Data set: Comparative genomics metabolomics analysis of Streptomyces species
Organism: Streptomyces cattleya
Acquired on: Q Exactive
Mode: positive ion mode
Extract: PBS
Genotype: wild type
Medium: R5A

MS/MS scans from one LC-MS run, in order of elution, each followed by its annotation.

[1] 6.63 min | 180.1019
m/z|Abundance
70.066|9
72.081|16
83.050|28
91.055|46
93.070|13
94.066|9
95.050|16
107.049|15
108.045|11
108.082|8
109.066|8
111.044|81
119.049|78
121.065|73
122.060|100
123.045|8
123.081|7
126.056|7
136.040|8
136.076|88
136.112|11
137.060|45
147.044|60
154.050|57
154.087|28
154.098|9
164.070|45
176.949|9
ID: Ion formula C10H14NO2+; adduct and structure open. Estimated probability 1.00.
Annotated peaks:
164.070 C9H10NO2+ (loss of CH4)
154.087 C8H12NO2+ (loss of C2H2)
137.060 C8H9O2+ (loss of C2H5N)
136.112 C9H14N+ (loss of CO2)
136.076 C8H10NO+ (loss of C2H4O)
136.040 C7H6NO2+ (loss of C3H8)
126.056 C6H8NO2+ (loss of C4H6)
123.081 C8H11O+ (loss of C2H3NO)
123.045 C7H7O2+ (loss of C3H7N)
122.060 C7H8NO+ (loss of C3H6O)
121.065 C8H9O+ (loss of C2H5NO)
119.049 C8H7O+ (loss of C2H7NO)
111.044 C6H7O2+ (loss of C4H7N)
109.066 C7H9O+ (loss of C3H5NO)
108.082 C7H10N+ (loss of C3H4O2)
108.045 C6H6NO+ (loss of C4H8O)
107.049 C7H7O+ (loss of C3H7NO)
95.050 C6H7O+ (loss of C4H7NO)
94.066 C6H8N+ (loss of C4H6O2)
93.070 C7H9+ (loss of C3H5NO2)
91.055 C7H7+ (loss of C3H7NO2)
83.050 C5H7O+ (loss of C5H7NO)
72.081 C4H10N+
70.066 C4H8N+

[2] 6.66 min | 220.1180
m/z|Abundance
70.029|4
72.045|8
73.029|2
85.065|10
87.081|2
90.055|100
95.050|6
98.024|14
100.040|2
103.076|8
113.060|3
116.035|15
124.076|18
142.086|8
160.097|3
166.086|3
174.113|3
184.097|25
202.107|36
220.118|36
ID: C9H17NO5, seen as [M+H]+. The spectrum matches pantothenic acid, CC(C)(CO)C(O)C(=O)NCCC(=O)O (MSI level 2). (Organic oxygen compounds > Organooxygen compounds).
Annotated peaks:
220.118 C9H18NO5+ (precursor)
202.107 C9H16NO4+ (loss of H2O)
184.097 C9H14NO3+ (loss of 2 H2O)
174.113 C8H16NO3+ (loss of CH2O2)
166.086 C9H12NO2+ (loss of 3 H2O)
160.097 C7H14NO3+ from *CNC(=O)C(O)C(C)(C)CO
142.086 C7H12NO2+ (loss of C2H6O3)
124.076 C7H10NO+ (loss of C2H8O4)
116.035 C4H6NO3+ from *C(=O)NCCC(=O)O
113.060 C6H9O2+
103.076 C5H11O2+ from *C(O)C(C)(C)CO
100.040 C4H6NO2+
98.024 C4H4NO2+
95.050 C6H7O+
90.055 C3H8NO2+
87.081 C5H11O+
85.065 C5H9O+
73.029 C3H5O2+
72.045 C3H6NO+
70.029 C3H4NO+

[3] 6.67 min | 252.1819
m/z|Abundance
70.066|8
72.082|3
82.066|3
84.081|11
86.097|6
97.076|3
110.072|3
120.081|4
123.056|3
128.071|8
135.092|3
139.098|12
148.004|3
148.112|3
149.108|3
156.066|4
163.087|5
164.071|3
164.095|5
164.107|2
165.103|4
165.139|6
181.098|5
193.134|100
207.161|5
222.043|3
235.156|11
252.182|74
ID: Best ion formula, uncertain: C12H22N5O+. Estimated probability 0.67.
Structure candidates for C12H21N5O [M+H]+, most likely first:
Arglecin, CC(C)Cc1ncc(CCCNC(=N)N)[nH]c1=O (9%)
CC(C)C1C(=O)C(CCCNC(=N)N)=NC=C1N (9%)
none of these (82%)
Annotated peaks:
252.182 C12H22N5O+ (precursor)
235.156 C12H19N4O+ (loss of NH3)
207.161 C11H19N4+ (loss of CH3NO)
193.134 C11H17N2O+ (loss of CH5N3)
165.139 C10H17N2+ (loss of C2H5N3O)
163.087 C9H11N2O+ (loss of C3H11N3)
139.098 C6H11N4+
86.097 C5H12N+
84.081 C5H10N+
70.066 C4H8N+

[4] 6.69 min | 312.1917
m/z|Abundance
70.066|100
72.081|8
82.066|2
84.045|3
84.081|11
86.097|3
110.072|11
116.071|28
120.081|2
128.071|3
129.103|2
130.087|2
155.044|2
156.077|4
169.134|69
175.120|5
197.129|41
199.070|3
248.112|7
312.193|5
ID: Likely formula C15H25N3O4 ([M+H]+, ion C15H26N3O4+). Estimated probability 0.97.
Structure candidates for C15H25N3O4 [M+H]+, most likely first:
Pro-Val-Pro, CC(C)C(NC(=O)C1CCCN1)C(=O)N1CCCC1C(=O)O (30%)
Val-pro-pro, CC(C)C(N)C(=O)N1CCCC1C(=O)N1CCCC1C(=O)O (12%)
none of these (58%)
Annotated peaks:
312.193 C15H26N3O4+ (precursor)
197.129 C10H17N2O2+
169.134 C9H17N2O+
156.077 C6H10N3O2+
116.071 C5H10NO2+
110.072 C5H8N3+
84.081 C5H10N+
72.081 C4H10N+
70.066 C4H8N+

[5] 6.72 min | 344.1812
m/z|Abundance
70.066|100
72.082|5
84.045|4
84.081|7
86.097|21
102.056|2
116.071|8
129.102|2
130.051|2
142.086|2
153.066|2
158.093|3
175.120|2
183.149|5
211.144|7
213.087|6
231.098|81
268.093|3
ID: Likely formula C15H25N3O6 ([M+H]+, ion C15H26N3O6+). Class: Polypeptides. Estimated probability 0.97.
Structure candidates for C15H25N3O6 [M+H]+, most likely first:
Ile-Asp-Pro, CCC(C)C(N)C(=O)NC(CC(=O)O)C(=O)N1CCCC1C(=O)O (49%)
Leu-Asp-Pro, CC(C)CC(N)C(=O)NC(CC(=O)O)C(=O)N1CCCC1C(=O)O (11%)
none of these (40%)
Annotated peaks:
231.098 C9H15N2O5+
213.087 C9H13N2O4+
211.144 C11H19N2O2+
183.149 C10H19N2O+
116.071 C5H10NO2+
86.097 C5H12N+
84.081 C5H10N+
72.082 C4H10N+
70.066 C4H8N+

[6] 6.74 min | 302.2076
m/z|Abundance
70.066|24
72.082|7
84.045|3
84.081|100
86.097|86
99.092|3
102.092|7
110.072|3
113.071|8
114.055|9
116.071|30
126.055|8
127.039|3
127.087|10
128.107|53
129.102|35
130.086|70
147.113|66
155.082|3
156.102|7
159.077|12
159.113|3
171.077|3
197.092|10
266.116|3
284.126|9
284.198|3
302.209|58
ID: Likely formula C14H27N3O4 ([M+H]+, ion C14H28N3O4+). Estimated probability 0.95.
Structure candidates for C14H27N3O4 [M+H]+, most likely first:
CC(=O)NC(CC(C)C)C(=O)NC(CCCCN)C(=O)O (8%)
CCC(C)C(NC(C)=O)C(=O)NC(CCCCN)C(=O)O (in silico) (4%)
none of these (88%)
Annotated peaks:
302.209 C14H28N3O4+ (precursor)
159.077 C6H11N2O3+
156.102 C8H14NO2+
147.113 C6H15N2O2+
130.086 C6H12NO2+
129.102 C6H13N2O+
128.107 C7H14NO+
127.087 C6H11N2O+
126.055 C6H8NO2+
116.071 C5H10NO2+
114.055 C5H8NO2+
113.071 C5H9N2O+
102.092 C5H12NO+
86.097 C5H12N+
84.081 C5H10N+
72.082 C4H10N+
70.066 C4H8N+

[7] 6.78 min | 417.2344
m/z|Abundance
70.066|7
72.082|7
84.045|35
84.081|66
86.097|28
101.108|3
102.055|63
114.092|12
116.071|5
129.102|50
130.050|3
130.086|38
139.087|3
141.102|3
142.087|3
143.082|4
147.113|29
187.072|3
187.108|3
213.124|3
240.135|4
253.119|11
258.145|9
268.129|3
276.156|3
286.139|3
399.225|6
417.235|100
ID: Likely formula C18H32N4O7 ([M+H]+, ion C18H33N4O7+). Estimated probability 0.99.
Structure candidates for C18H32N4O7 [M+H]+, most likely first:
CC(C)CC(NC=O)C(=O)NC(CCC(=O)O)C(=O)NC(CCCCN)C(=O)O (in silico) (7%)
CCC(C)C(NC=O)C(=O)NC(CCC(=O)O)C(=O)NC(CCCCN)C(=O)O (in silico) (4%)
none of these (89%)
Annotated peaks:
417.235 C18H33N4O7+ (precursor)
399.225 C18H31N4O6+ (loss of H2O)
276.156 C11H22N3O5+
268.129 C12H18N3O4+
258.145 C11H20N3O4+
253.119 C12H17N2O4+
240.135 C11H18N3O3+
213.124 C10H17N2O3+
187.108 C8H15N2O3+
147.113 C6H15N2O2+
143.082 C6H11N2O2+
142.087 C7H12NO2+
141.102 C7H13N2O+
139.087 C7H11N2O+
130.086 C6H12NO2+
130.050 C5H8NO3+
129.102 C6H13N2O+
116.071 C5H10NO2+
114.092 C6H12NO+
102.055 C4H8NO2+
86.097 C5H12N+
84.081 C5H10N+
84.045 C4H6NO+
72.082 C4H10N+
70.066 C4H8N+

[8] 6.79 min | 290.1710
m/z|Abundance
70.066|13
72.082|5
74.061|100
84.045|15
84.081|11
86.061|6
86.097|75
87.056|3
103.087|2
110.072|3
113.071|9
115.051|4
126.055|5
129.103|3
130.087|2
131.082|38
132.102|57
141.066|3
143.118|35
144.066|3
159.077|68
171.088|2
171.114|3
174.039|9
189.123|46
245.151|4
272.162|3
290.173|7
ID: Likely formula C12H23N3O5 ([M+H]+, ion C12H24N3O5+). Class: Carboxylic acids and derivatives. Estimated probability 0.99.
Structure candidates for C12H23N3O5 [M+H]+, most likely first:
Thr-Gly-Leu, CC(C)CC(NC(=O)CNC(=O)C(N)C(C)O)C(=O)O (29%)
Thr-Gly-Ile, CCC(C)C(NC(=O)CNC(=O)C(N)C(C)O)C(=O)O (13%)
none of these (58%)
Annotated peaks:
290.173 C12H24N3O5+ (precursor)
189.123 C8H17N2O3+
159.077 C6H11N2O3+
143.118 C7H15N2O+
132.102 C6H14NO2+
131.082 C5H11N2O2+
126.055 C6H8NO2+
113.071 C5H9N2O+
86.097 C5H12N+
86.061 C4H8NO+
84.081 C5H10N+
84.045 C4H6NO+
74.061 C3H8NO+
72.082 C4H10N+
70.066 C4H8N+

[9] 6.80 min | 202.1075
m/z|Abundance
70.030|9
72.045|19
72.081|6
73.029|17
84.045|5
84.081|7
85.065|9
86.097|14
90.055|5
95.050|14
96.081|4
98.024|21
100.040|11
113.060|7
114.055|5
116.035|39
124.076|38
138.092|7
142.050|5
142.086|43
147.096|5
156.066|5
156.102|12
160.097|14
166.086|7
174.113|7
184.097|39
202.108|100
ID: pantothenic acid, C9H17NO5, [M+H-H2O]+, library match (level 2). SMILES CC(C)(CO)C(O)C(=O)NCCC(=O)O. Belongs to Organic oxygen compounds > Organooxygen compounds.
Annotated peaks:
202.108 C9H16NO4+ (precursor)
184.097 C9H14NO3+ (loss of H2O)
174.113 C8H16NO3+ (loss of CO)
166.086 C9H12NO2+ (loss of 2 H2O)
160.097 C7H14NO3+ (loss of C2H2O)
156.102 C8H14NO2+ (loss of CH2O2)
142.086 C7H12NO2+ (loss of C2H4O2)
124.076 C7H10NO+ (loss of C2H6O3)
116.035 C4H6NO3+ from *C(=O)NCCC(=O)O
113.060 C6H9O2+ (loss of C3H7NO2)
100.040 C4H6NO2+
98.024 C4H4NO2+
96.081 C6H10N+
95.050 C6H7O+
90.055 C3H8NO2+
86.097 C5H12N+
85.065 C5H9O+
73.029 C3H5O2+
72.045 C3H6NO+
70.030 C3H4NO+

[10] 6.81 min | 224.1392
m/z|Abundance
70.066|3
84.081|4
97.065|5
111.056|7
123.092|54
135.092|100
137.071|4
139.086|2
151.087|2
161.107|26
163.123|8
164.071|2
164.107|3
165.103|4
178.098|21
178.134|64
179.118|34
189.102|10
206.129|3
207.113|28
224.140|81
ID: Likely formula C11H17N3O2 ([M+H]+, ion C11H18N3O2+). Class: Carboxylic acids and derivatives. Estimated probability 0.91.
Annotated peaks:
224.140 C11H18N3O2+ (precursor)
207.113 C11H15N2O2+ (loss of NH3)
189.102 C11H13N2O+ (loss of H2O + NH3)
179.118 C10H15N2O+ (loss of CH3NO)
178.134 C10H16N3+ (loss of CH2O2)
178.098 C9H12N3O+ (loss of C2H6O)
163.123 C10H15N2+ (loss of CH3NO2)
161.107 C10H13N2+ (loss of CH5NO2)
135.092 C8H11N2+ (loss of C3H7NO2)
123.092 C7H11N2+
111.056 C5H7N2O+
97.065 C6H9O+
84.081 C5H10N+

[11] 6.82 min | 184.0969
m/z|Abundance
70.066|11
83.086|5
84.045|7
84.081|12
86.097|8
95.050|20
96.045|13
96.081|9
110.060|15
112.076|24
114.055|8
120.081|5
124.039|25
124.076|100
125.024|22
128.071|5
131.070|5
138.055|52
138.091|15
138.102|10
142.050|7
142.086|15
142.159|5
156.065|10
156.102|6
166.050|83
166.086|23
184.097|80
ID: Ion formula C9H14NO3+; adduct and structure open. Estimated probability 0.99.
Annotated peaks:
184.097 C9H14NO3+ (precursor)
166.086 C9H12NO2+ (loss of H2O)
156.102 C8H14NO2+ (loss of CO)
156.065 C7H10NO3+ (loss of C2H4)
142.086 C7H12NO2+ (loss of C2H2O)
142.050 C6H8NO3+ (loss of C3H6)
138.091 C8H12NO+ (loss of CH2O2)
138.055 C7H8NO2+ (loss of C2H6O)
131.070 C6H11O3+ (loss of C3H3N)
128.071 C6H10NO2+ (loss of C3H4O)
125.024 C6H5O3+ (loss of C3H9N)
124.076 C7H10NO+ (loss of C2H4O2)
124.039 C6H6NO2+ (loss of C3H8O)
120.081 C8H10N+ (loss of CH2O2 + H2O)
114.055 C5H8NO2+ (loss of C4H6O)
112.076 C6H10NO+ (loss of C3H4O2)
110.060 C6H8NO+ (loss of C3H6O2)
96.081 C6H10N+ (loss of C3H4O3)
96.045 C5H6NO+ (loss of C4H8O2)
95.050 C6H7O+ (loss of C3H7NO2)
86.097 C5H12N+ (loss of C4H2O3)
84.081 C5H10N+
84.045 C4H6NO+
83.086 C6H11+
70.066 C4H8N+

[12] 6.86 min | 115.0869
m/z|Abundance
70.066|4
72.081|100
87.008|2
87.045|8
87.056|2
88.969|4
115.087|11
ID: Ion formula C5H11N2O+; adduct and structure open. Estimated probability 0.96.
Annotated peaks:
115.087 C5H11N2O+ (precursor)
72.081 C4H10N+ (loss of HNCO)
